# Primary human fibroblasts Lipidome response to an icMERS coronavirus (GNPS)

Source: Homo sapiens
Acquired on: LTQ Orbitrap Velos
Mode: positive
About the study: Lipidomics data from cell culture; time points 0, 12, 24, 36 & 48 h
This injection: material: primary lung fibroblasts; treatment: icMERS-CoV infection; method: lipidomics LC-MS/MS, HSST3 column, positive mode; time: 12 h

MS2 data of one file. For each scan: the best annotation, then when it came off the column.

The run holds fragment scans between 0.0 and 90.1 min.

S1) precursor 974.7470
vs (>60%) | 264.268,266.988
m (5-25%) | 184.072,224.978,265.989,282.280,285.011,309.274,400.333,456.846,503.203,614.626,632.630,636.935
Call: Ion C54H104NO13+, likely [M+H]+ of C54H103NO13; structure open. Class: Sphingolipids. Confidence 0.93. It comes off at 3766 s.
Structure candidates for C54H103NO13 [M+H]+, most likely first: CCCCCCCCCCCCCC=CC(O)C(COC1OC(CO)C(O)C(O)C1OC1OC(CO)C(O)C(O)C1O)NC(=O)CCCCCCCCCCCCCCCCCCCCCCC: 13% | CCCCCCCCCCCCCC=CC(O)C(COC1OC(CO)C(O)C(OC2OC(CO)C(O)C(O)C2O)C1O)NC(=O)CCCCCCCCCCCCCCCCCCCCCCC: 12% | not listed: 75%
Assigned peaks: 632.630: C42H82NO2+ | 614.626: C42H80NO+ | 282.280: C18H36NO+ | 265.989: C7H6O11+• | 264.268: C18H34N+ | 184.072: C9H12O4+•

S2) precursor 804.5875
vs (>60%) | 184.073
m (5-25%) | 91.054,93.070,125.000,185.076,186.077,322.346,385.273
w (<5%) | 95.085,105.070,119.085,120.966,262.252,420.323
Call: Ion formula C47H83NO7P+; adduct and structure open. Class: Glycerophospholipids. Confidence 0.98. It comes off at 3698 s.
Assigned peaks: 322.346: C22H44N+ | 262.252: C18H32N+ | 184.073: C5H15NO4P+ | 125.000: C2H6O4P+ | 119.085: C9H11+ | 105.070: C8H9+ | 93.070: C7H9+ | 91.054: C7H7+

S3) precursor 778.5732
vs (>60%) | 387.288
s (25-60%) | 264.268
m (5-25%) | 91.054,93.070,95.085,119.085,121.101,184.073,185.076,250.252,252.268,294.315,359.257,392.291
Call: Ion formula C45H81NO7P+; adduct and structure open. Class: Glycerophospholipids. Confidence 1.00. It comes off at 3651 s.
Assigned peaks: 387.288: C25H39O3+ | 359.257: C23H35O3+ | 294.315: C20H40N+ | 264.268: C18H34N+ | 252.268: C17H34N+ | 250.252: C17H32N+ | 184.073: C5H15NO4P+ | 121.101: C9H13+ | 119.085: C9H11+ | 95.085: C7H11+ | 93.070: C7H9+ | 91.054: C7H7+

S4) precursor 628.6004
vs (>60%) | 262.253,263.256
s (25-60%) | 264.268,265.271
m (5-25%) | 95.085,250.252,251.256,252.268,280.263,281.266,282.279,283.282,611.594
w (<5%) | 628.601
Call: [M+H-H2O]+ of Cer 42:3;O2, C42H79NO3 (rule-based lipid annotation). Only the total of carbons and double bonds is known. It comes off at 3764 s.
Assigned peaks: 628.601: precursor | 282.279: C18H36NO+ | 280.263: C18H34NO+ | 264.268: C18H34N+ | 262.253: C18H32N+ | 252.268: C17H34N+ | 250.252: C17H32N+ | 95.085: C7H11+

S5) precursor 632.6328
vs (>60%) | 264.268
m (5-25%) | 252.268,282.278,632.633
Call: Lipid: Cer 18:1;O2/24:0 (C42H83NO3, [M+H-H2O]+). Double-bond positions are not determined. It comes off at 3786 s.
Assigned peaks: 632.633: precursor | 282.278: C18H36NO+ | 264.268: C18H34N+ | 252.268: C17H34N+

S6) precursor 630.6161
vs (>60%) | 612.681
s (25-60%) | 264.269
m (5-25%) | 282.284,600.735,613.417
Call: Fragments are those of a ceramide. Mass fits Cer 18:1;O2/24:1, C42H81NO3, as [M+H-H2O]+. It comes off at 3719 s.
Assigned peaks: 264.269: C18H34N+

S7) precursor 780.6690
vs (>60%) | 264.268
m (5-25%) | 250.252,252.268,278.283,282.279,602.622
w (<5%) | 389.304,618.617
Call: Ion C47H90NO7+, likely [M+H-H2O]+ of C47H91NO8; structure open. Class: Sphingolipids. Confidence 0.99. It comes off at 3784 s.
Assigned peaks: 602.622: C41H80NO+ (C6H10O6 lost) | 282.279: C18H36NO+ | 278.283: C19H36N+ | 264.268: C18H34N+ | 252.268: C17H34N+ | 250.252: C17H32N+

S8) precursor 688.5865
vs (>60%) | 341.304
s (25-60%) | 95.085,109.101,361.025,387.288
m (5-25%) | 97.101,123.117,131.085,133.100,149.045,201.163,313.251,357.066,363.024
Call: [M+NH4]+ of DG 18:0_22:5, C43H74O5 (rule-based lipid annotation). It comes off at 3757 s.
Assigned peaks: 387.288: C25H39O3+ | 341.304: C21H41O3+ | 313.251: C22H33O+ | 201.163: C15H21+ | 149.045: C5H9O5+ | 133.100: C10H13+ | 131.085: C10H11+ | 123.117: C9H15+ | 109.101: C8H13+ | 97.101: C7H13+ | 95.085: C7H11+

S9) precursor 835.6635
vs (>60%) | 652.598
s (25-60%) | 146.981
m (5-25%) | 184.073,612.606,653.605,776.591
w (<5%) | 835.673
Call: Ion C47H93N2NaO6P+, likely [M+Na]+ of C47H93N2O6P; structure open. Class: Sphingolipids. Confidence 0.96. It comes off at 3708 s.
Assigned peaks: 835.673: precursor | 776.591: C44H84NNaO6P+ (C3H9N lost) | 146.981: C2H5NaO4P+

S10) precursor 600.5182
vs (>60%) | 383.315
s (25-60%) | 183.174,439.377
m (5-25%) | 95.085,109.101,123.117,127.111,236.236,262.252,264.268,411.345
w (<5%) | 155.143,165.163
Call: Level 3: TG 32:0 | C35H66O6 | [M+NH4]+. It comes off at 3645 s.
Assigned peaks: 439.377: C27H51O4+ (C8H19NO2 lost) | 411.345: C25H47O4+ (C10H23NO2 lost) | 383.315: C23H43O4+ | 264.268: C18H34N+ | 262.252: C18H32N+ | 236.236: C16H30N+ | 183.174: C12H23O+ | 165.163: C12H21+ | 127.111: C8H15O+ | 123.117: C9H15+ | 109.101: C8H13+ | 95.085: C7H11+
